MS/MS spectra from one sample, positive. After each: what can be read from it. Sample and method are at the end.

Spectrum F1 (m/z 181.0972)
strong (>30%): 181.0979 [C9H13N2O2+ precursor]
medium (5-30%): 135.0811 135.0923 [C8H11N2+ loss of CH2O2] 163.0871 [C9H11N2O+ loss of H2O]
weak (<5%): 79.0551 [C6H7+] 81.0342 [C5H5O+] 85.0292 [C4H5O2+ loss of C5H8N2] 91.0549 [C7H7+ loss of C2H6N2O2] 93.0706 [C7H9+ loss of C2H4N2O2] 99.0447 [C5H7O2+ loss of C4H6N2] 105.0705 [C8H9+ loss of CH4N2O2] 107.0861 [C8H11+ loss of CH2N2O2] 113.0238 121.0655 [C8H9O+ loss of CH4N2O] 121.1016 122.0843 [C7H10N2+•] 136.1000 [C8H12N2+•] 137.0602 [C8H9O2+ loss of CH4N2]
Identity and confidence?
The ion is C9H13N2O2+. Retention 10.8 min.

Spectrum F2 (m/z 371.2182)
strong (>30%): 84.0815 [C5H10N+] 289.1918 [C17H25N2O2+ loss of CH6O4] 307.2023 [C17H27N2O3+ loss of CH2O2 + H2O] 353.2079 [C18H29N2O5+ loss of H2O]
medium (5-30%): 73.0477 82.0659 [C5H8N+] 86.0972 [C5H12N+] 89.0604 [C4H9O2+] 91.0581 285.0106
weak (<5%): 70.0660 116.0711 [C5H10NO2+] 130.0867 [C6H12NO2+] 133.0864 308.2093 335.1972 354.2117 355.0707
Which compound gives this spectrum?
The ion is C18H31N2O6+. Retention 10.8 min.

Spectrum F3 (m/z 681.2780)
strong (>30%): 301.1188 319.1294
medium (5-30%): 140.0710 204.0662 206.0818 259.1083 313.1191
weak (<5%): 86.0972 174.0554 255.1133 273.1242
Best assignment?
Unknown. Retention 11.0 min.

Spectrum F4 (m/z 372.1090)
strong (>30%): 146.0604 [C9H8NO+]
medium (5-30%): 165.0551 [C9H9O3+] 191.0345 [C10H7O4+] 209.0448 [C10H9O5+] 295.0848 308.0925 [C18H14NO4+ loss of CH2O2 + H2O] 336.0877 [C19H14NO5+ loss of 2 H2O]
weak (<5%): 70.0660 86.0972 91.0584 163.0632 172.0397 [C10H6NO2+] 264.1028 266.0820 [C16H12NO3+] 290.0821 292.0977 [C18H14NO3+ loss of CH4O4] 294.0771 [C17H12NO4+ loss of C2H6O3] 318.0768 [C19H12NO4+ loss of 3 H2O]
Which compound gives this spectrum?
Ion C19H18NO7+, likely [M+H]+ of C19H17NO7; structure open. Retention 10.9 min.

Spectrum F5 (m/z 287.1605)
strong (>30%): 58.0661 [C3H8N+] 84.0452 [C4H6NO+] 86.0972 [C5H12N+] 116.0712 [C5H10NO2+] 128.0712 [C6H10NO2+] 132.1024 [C6H14NO2+] 169.1341 [C9H17N2O+] 197.0453 197.1293 [C10H17N2O2+ loss of C3H6O3] 243.1345 [C11H19N2O4+ loss of C2H4O]
medium (5-30%): 68.0504 [C4H6N+] 84.0816 [C5H10N+] 86.0608 [C4H8NO+] 100.0763 [C5H10NO+] 137.0602 [C8H9O2+] 158.1180 [C8H16NO2+] 215.1404 [C10H19N2O3+ loss of C3H4O2] 227.0709
Which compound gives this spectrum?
Ion formula probably C13H23N2O5+. Retention 10.9 min.

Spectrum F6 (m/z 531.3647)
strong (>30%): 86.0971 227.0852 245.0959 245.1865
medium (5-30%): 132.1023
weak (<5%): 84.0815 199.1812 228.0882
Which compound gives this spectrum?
Unassigned. Retention 10.8 min.

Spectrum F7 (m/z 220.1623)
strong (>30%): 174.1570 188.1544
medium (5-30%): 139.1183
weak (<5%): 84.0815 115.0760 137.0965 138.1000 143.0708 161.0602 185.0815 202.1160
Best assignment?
Unassigned. Retention 10.9 min.

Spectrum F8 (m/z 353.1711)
strong (>30%): 72.0817 [C4H10N+] 118.0869 [C5H12NO2+] 140.0347 [C6H6NO3+] 168.1389 [C10H18NO+]
medium (5-30%): 69.0708 [C5H9+] 70.0661 [C4H8N+] 84.0816 [C5H10N+] 97.0655 [C6H9O+] 98.0607 [C5H8NO+] 116.0712 [C5H10NO2+] 126.0919 [C7H12NO+] 159.0923 [C10H11N2+] 208.0614 [C10H10NO4+] 214.1445 [C11H20NO3+] 222.1132 [C12H16NO3+] 353.1702 [C17H25N2O6+ precursor]
weak (<5%): 86.0972 [C5H12N+] 120.0813 [C8H10N+]
Identity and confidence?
Ion C17H25N2O6+, likely [M+H]+ of C17H24N2O6; structure open. Retention 10.9 min.
Chance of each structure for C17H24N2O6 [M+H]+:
- CC(C)C(C(=O)O)N(C(=O)CCCCCO)C(=O)c1cccnc1O (in silico): 13%
- other: 87%

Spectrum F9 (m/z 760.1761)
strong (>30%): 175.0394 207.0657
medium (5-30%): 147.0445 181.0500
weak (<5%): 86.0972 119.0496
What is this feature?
No annotation. Retention 10.8 min.

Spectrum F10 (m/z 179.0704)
strong (>30%): 179.0708 [C10H11O3+ precursor]
medium (5-30%): 119.0861 123.0446 [C7H7O2+ loss of C3H4O] 133.1017 137.0602 [C8H9O2+ loss of C2H2O] 151.0759 [C9H11O2+ loss of CO] 161.0602 [C10H9O2+ loss of H2O] 161.0965
weak (<5%): 57.0709 59.0502 [C3H7O+] 81.0707 [C6H9+ loss of C4H2O3] 91.0551 [C7H7+ loss of C3H4O3] 95.0864 [C7H11+ loss of C3O3] 105.0705 [C8H9+ loss of C2H2O3] 115.0547 [C9H7+ loss of CH2O2 + H2O] 121.0653 [C8H9O+ loss of C2H2O2] 133.0654 [C9H9O+ loss of CH2O2] 137.0969
Annotation?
The ion is C10H11O3+. Retention 10.9 min.

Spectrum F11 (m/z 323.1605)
strong (>30%): 192.0660 [C10H10NO3+]
medium (5-30%): 60.0566 86.0972 [C5H12N+] 124.0762 [C7H10NO+] 132.0812 [C9H10N+] 137.0462 146.0605 [C9H8NO+] 210.0767 [C10H12NO4+] 231.1499 [C14H19N2O+ loss of C2H4O4] 277.1554 [C15H21N2O3+ loss of CH2O2]
weak (<5%): 72.0816 [C4H10N+] 84.0815 120.0813 [C8H10N+] 127.0871 [C6H11N2O+] 132.1021 [C6H14NO2+] 178.0867 [C10H12NO2+] 260.1293 305.1578
Best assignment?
Ion C16H23N2O5+, likely [M+H]+ of C16H22N2O5; structure open. Retention 10.9 min.

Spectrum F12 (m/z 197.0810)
strong (>30%): 179.0708 [C10H11O3+ loss of H2O]
medium (5-30%): 113.0603 [C6H9O2+ loss of C4H4O2] 123.0446 [C7H7O2+ loss of C3H6O2] 133.1016 137.0602 [C8H9O2+ loss of C2H4O2] 137.0965 151.0758 [C9H11O2+ loss of CH2O2] 161.0602 [C10H9O2+ loss of 2 H2O]
weak (<5%): 83.0499 109.1018 133.0653 180.0745
Best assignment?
Ion C10H13O4+, likely [M+H]+ of C10H12O4; structure open. Retention 10.9 min.

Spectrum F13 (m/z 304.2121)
strong (>30%): 233.1541 [C15H21O2+ loss of H9NO3] 251.1648 [C15H23O3+ loss of 2 H2O + NH3] 269.1754 [C15H25O4+ loss of H2O + NH3]
medium (5-30%): 81.0707 [C6H9+] 95.0862 [C7H11+] 107.0862 [C8H11+] 133.1017 [C10H13+] 135.0809 [C9H11O+] 151.1122 [C10H15O+] 173.1331 [C13H17+] 175.1123 [C12H15O+] 179.1072 187.1487 [C14H19+] 191.1436 [C13H19O+] 193.1230 [C12H17O2+] 203.1438 [C14H19O+] 205.1593 [C14H21O+ loss of CH9NO4] 215.1437 [C15H19O+ loss of H11NO4]
Best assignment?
Ion C15H30NO5+, likely [M+NH4]+ of C15H26O5; structure open. Retention 10.8 min.

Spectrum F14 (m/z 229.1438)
strong (>30%): 71.0500 [C4H7O+] 133.1016 [C10H13+ loss of C2H8O4] 175.1124 [C12H15O+ loss of 3 H2O] 193.1230 [C12H17O2+ loss of 2 H2O]
medium (5-30%): 67.0552 [C5H7+] 79.0551 [C6H7+] 81.0707 [C6H9+] 91.0550 [C7H7+] 105.0706 [C8H9+] 107.0862 [C8H11+] 119.0861 [C9H11+] 121.1017 [C9H13+] 125.0603 [C7H9O2+] 131.0860 [C10H11+ loss of C2H10O4] 147.1173 [C11H15+ loss of CH6O4] 149.0966 [C10H13O+ loss of C2H8O3] 151.1122 [C10H15O+ loss of C2H6O3] 175.1484
Identity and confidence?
Ion C12H21O4+, likely [M+H]+ of C12H20O4; structure open. Retention 10.9 min.

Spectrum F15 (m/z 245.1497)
strong (>30%): 86.0971 [C5H12N+] 114.0555 [C5H8NO2+] 182.1181 [C10H16NO2+ loss of CH5NO2]
medium (5-30%): 86.0608 [C4H8NO+] 132.1024 [C6H14NO2+] 133.1017 [C10H13+] 169.0864 [C9H13O3+ loss of C2H8N2O] 210.1132 [C11H16NO3+ loss of H2O + NH3] 227.0856 228.1236 [C11H18NO4+ loss of NH3]
weak (<5%): 69.0707 101.0603 109.0654 [C7H9O+] 151.1122 191.1077 193.1231 200.1288 211.1337
What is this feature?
Ion C11H21N2O4+, likely [M+H]+ of C11H20N2O4; structure open. Class: Carboxylic acids and derivatives. Retention 11.0 min.
Chance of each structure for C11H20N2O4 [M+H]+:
- CC(C)CC(NC(=O)CCCC(N)=O)C(=O)O (in silico): 11%
- CCC(C)C(NC(=O)CCCC(N)=O)C(=O)O (in silico): 7%
- other: 82%

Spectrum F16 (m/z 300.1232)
strong (>30%): 197.0967 [C14H13O+] 254.1181 [C16H16NO2+ loss of CH2O2]
medium (5-30%): 114.0556 131.0496 [C9H7O+] 132.0813 [C9H10N+] 133.0527 134.0605 [C8H8NO+] 236.1077 [C16H14NO+ loss of CH2O2 + H2O] 282.1131 [C17H16NO3+ loss of H2O]
weak (<5%): 89.0605 103.0549 [C8H7+] 107.0498 [C7H7O+] 120.0814 [C8H10N+] 133.0862 151.0634 234.0923 [C16H12NO+ loss of CH6O3] 255.1213 300.1237 [C17H18NO4+ precursor]
Identity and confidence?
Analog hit: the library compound | O=C(O)C(Cc1ccc(O)cc1)NC(C(=O)O)c1ccccc1 | [M+H]+ | delta -15.9949 | -O. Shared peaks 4, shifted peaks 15. Formula C17H17NO4, [M+H]+. Reads as one oxygen fewer (a deoxy form). The scaffold is a hypothesis. Retention 10.9 min.

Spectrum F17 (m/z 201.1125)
strong (>30%): 95.0863 [C7H11+] 119.0861 [C9H11+ loss of CH6O4] 137.0966 [C9H13O+ loss of CH2O2 + H2O] 201.1136 [C10H17O4+ precursor]
medium (5-30%): 67.0552 [C5H7+] 84.0816 86.0972 91.0550 [C7H7+] 93.0706 [C7H9+] 101.0240 [C4H5O3+] 101.0604 [C5H9O2+] 109.1018 [C8H13+ loss of C2H4O4] 111.0447 [C6H7O2+ loss of C4H10O2] 123.0810 [C8H11O+ loss of C2H6O3] 147.0809 [C10H11O+ loss of 3 H2O] 155.1071 [C9H15O2+ loss of CH2O2] 165.0916 [C10H13O2+ loss of 2 H2O] 183.1021 [C10H15O3+ loss of H2O]
Best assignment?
The ion is C10H17O4+. Retention 10.9 min.

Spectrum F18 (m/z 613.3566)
strong (>30%): 70.0660 [C4H8N+] 86.0972 [C5H12N+] 143.1183 [C7H15N2O+] 215.1396 [C10H19N2O3+]
medium (5-30%): 72.0817 [C4H10N+] 171.1133 [C8H15N2O2+] 185.0927 [C8H13N2O3+] 208.0295 213.0878 [C9H13N2O4+] 229.1190 [C10H17N2O4+] 330.1671 [C14H24N3O6+]
weak (<5%): 75.0562 116.0712 120.0813 169.1342 182.0502 284.1976 286.1405
What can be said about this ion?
The ion is C28H49N6O9+. Retention 10.8 min.

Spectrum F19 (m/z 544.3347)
strong (>30%): 72.0816 [C4H10N+] 86.0972 [C5H12N+] 187.1083 [C8H15N2O3+] 215.1033 [C9H15N2O4+]
medium (5-30%): 70.0661 [C4H8N+] 132.1024 [C6H14NO2+] 143.1184 [C7H15N2O+] 171.1134 [C8H15N2O2+] 171.1497 [C9H19N2O+] 185.1656 [C10H21N2O+] 199.1450 [C10H19N2O2+] 201.1243 [C9H17N2O3+] 229.1191 [C10H17N2O4+] 231.1710 [C11H23N2O3+] 314.1722 [C14H24N3O5+] 328.1879 [C15H26N3O5+]
weak (<5%): 269.1508 [C13H21N2O4+] 300.1559 [C13H22N3O5+]
Which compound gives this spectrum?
Ion C25H46N5O8+, likely [M+H]+ of C25H45N5O8; structure open. Retention 11.0 min.

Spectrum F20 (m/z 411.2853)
strong (>30%): 70.0661 [C4H8N+] 72.0817 [C4H10N+] 95.0499 [C6H7O+] 109.0654 [C7H9O+] 375.2656 [C22H35N2O3+ loss of 2 H2O] 393.2768 [C22H37N2O4+ loss of H2O] 411.2891 [C22H39N2O5+ precursor]
medium (5-30%): 81.0707 [C6H9+] 86.0972 [C5H12N+] 87.0925 [C4H11N2+] 95.0863 [C7H11+] 109.1018 [C8H13+] 121.1017 [C9H13+] 123.1174 [C9H15+] 218.1186 [C13H16NO2+] 340.2285 [C22H30NO2+ loss of H9NO3] 357.2552 [C22H33N2O2+ loss of 3 H2O] 358.2379
What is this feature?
Ion C22H39N2O5+, likely [M+H]+ of C22H38N2O5; structure open. Retention 10.8 min.

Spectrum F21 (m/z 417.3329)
strong (>30%): 72.0816 [C4H10N+] 86.0972 [C5H12N+] 185.1655 [C10H21N2O+] 188.0712 269.2232 [C15H29N2O2+] 272.1765 399.3230 [C22H43N2O4+ loss of H2O]
medium (5-30%): 70.0660 [C4H8N+] 159.0923 [C10H11N2+] 187.0872 205.0979 213.1603 [C11H21N2O2+] 252.1965 255.1500 346.2750 [C22H36NO2+ loss of H9NO3] 363.3017 [C22H39N2O2+ loss of 3 H2O] 364.2850 [C22H38NO3+ loss of 2 H2O + NH3] 381.3121 [C22H41N2O3+ loss of 2 H2O]
Best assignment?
Ion C22H45N2O5+, likely [M+H]+ of C22H44N2O5; structure open. Retention 11.0 min.

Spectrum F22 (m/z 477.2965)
strong (>30%): 84.0816 [C5H10N+] 477.2977 [C26H41N2O6+ precursor]
medium (5-30%): 130.0867 [C6H12NO2+] 293.1869 [C16H25N2O3+] 431.2923 [C25H39N2O4+ loss of CH2O2] 459.2872 [C26H39N2O5+ loss of H2O]
weak (<5%): 70.0660 [C4H8N+] 86.0972 [C5H12N+] 116.0712 120.0813 164.1075 187.1448 215.1409 247.1811 263.1399 330.2066 413.2816 441.2766
Identity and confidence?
The ion is C26H41N2O6+. Retention 10.8 min.
Chance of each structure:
- CCCCCC(O)C=CC1=C(CC=CCCCC(=O)O)C(C)(O)N(CCCCC(N)C(=O)O)C1=O as [M+H-H2O]+: 8%
- CCCCCC(=O)C=CC1=C(CC=CCCCC(=O)O)C(C)N(CCCCC(N)C(=O)O)C1=O as [M+H]+ (in silico): 4%
- other: 88%

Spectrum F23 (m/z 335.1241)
strong (>30%): 142.1232 289.1197 [C15H17N2O4+ loss of CH2O2] 317.1145 [C16H17N2O5+ loss of H2O]
medium (5-30%): 70.0661 [C4H8N+] 84.0816 [C5H10N+] 86.0973 [C5H12N+] 115.0760 [C6H11O2+] 130.0867 [C6H12NO2+] 158.1181 164.1440 190.1233 [C12H16NO+] 257.0937 [C14H13N2O3+ loss of C2H6O3] 272.0924 [C15H14NO4+ loss of CH5NO2] 280.1292 286.0959 299.1038 [C16H15N2O4+ loss of 2 H2O] 300.0864 335.1213
Best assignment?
Ion C16H19N2O6+; neutral C16H18N2O6, RDBE 9; structure open. Retention 10.9 min.

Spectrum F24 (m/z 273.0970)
strong (>30%): 140.0473 [C7H8O3+•] 155.0708 [C8H11O3+] 184.0374 [C8H8O5+•] 199.0609 [C9H11O5+ loss of C3H6O2]
medium (5-30%): 57.0345 [C3H5O+] 81.0707 [C6H9+] 84.0816 95.0498 [C6H7O+] 97.0656 [C6H9O+] 123.0447 [C7H7O2+] 125.0967 [C8H13O+] 128.0712 181.0503 [C9H9O4+ loss of C3H8O3] 209.0930 213.0665 219.1384 227.1189 228.1031
Identity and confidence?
Ion C12H17O7+, likely [M+H]+ of C12H16O7; structure open. Retention 10.8 min.
Chance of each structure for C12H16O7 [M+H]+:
- COc1cc(C(=O)O)cc(OC)c1OCC(O)CO (in silico): 13%
- 2,3-dihydroxypropyl 4-hydroxy-3,5-dimethoxybenzoate, COc1cc(C(=O)OCC(O)CO)cc(OC)c1O: 10%
- COc1cc(C(=O)OC(CO)CO)cc(OC)c1O: 10%
- COc1cc(C(=O)O)cc(OC)c1OC(CO)CO (in silico): 3%
- other: 64%

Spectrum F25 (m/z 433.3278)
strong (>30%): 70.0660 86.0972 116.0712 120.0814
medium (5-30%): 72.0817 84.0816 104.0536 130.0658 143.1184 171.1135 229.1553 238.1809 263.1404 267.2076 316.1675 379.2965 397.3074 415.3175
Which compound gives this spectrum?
Unassigned. Retention 10.9 min.

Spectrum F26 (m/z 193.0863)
strong (>30%): 133.1014
medium (5-30%): 91.0548 [C7H7+] 105.0704 [C8H9+ loss of C3H4O3] 107.0496 [C7H7O+ loss of C4H6O2] 131.0860 [C10H11+ loss of CH2O3] 147.1171 175.1121
weak (<5%): 67.0551 79.0550 119.0860
Best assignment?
The ion is C11H13O3+. Retention 10.9 min.

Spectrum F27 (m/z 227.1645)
strong (>30%): 95.0499 [C6H7O+] 99.0448 [C5H7O2+] 107.0861 [C8H11+] 109.0654 [C7H9O+] 109.1018 [C8H13+] 115.0759 [C6H11O2+] 121.1017 [C9H13+] 123.0810 [C8H11O+] 133.1016 [C10H13+ loss of C3H10O3] 149.0966 [C10H13O+ loss of C3H10O2] 153.0914 [C9H13O2+ loss of C4H10O] 169.0864 173.1332 [C13H17+ loss of 3 H2O] 191.1078 191.1437 [C13H19O+ loss of 2 H2O] 209.1542 [C13H21O2+ loss of H2O]
medium (5-30%): 97.0655 [C6H9O+] 151.1122 [C10H15O+ loss of C3H8O2]
Best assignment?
Level 3: related to the [M+H]+ ion of 7-methylidene-10-oxo-4-propan-2-ylundec-5-enoic acid, C=C(C=CC(CCC(=O)O)C(C)C)CCC(C)=O, with -C2H2 (-26.0157 Da). 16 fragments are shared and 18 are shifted. Likely C13H22O3, observed as [M+H]+. Treat the relationship as a lead only. Retention 10.9 min.

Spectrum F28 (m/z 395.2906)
strong (>30%): 72.0817 [C4H10N+] 377.2809 [C22H37N2O3+ loss of H2O] 395.2923 [C22H39N2O4+ precursor]
medium (5-30%): 70.0660 [C4H8N+] 81.0707 [C6H9+] 84.0816 [C5H10N+] 86.0972 [C5H12N+] 93.0707 [C7H9+] 95.0862 [C7H11+] 107.0861 [C8H11+] 120.0814 [C8H10N+] 149.1329 [C11H17+] 225.1643 253.1593 342.2435 [C22H32NO2+ loss of 2 H2O + NH3] 359.2704 [C22H35N2O2+ loss of 2 H2O] 360.2542 [C22H34NO3+ loss of H2O + NH3] 378.2639
What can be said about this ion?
The ion is C22H39N2O4+. Retention 10.8 min.

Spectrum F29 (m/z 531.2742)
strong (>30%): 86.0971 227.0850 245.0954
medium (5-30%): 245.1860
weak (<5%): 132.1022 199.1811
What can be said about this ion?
Not annotated. Retention 10.8 min.

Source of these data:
Sample origin: Mus musculus
Mass spectrometer: Q-Exactive
Study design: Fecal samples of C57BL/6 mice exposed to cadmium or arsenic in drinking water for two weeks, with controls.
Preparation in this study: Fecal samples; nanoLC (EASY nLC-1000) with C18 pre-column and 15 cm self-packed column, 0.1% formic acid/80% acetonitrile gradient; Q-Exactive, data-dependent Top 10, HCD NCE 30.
Time: 2 weeks exposure
Material: feces
Medium: drinking water
Strain: C57BL/6
Method: nanoLC Q-Exactive positive DDA
Data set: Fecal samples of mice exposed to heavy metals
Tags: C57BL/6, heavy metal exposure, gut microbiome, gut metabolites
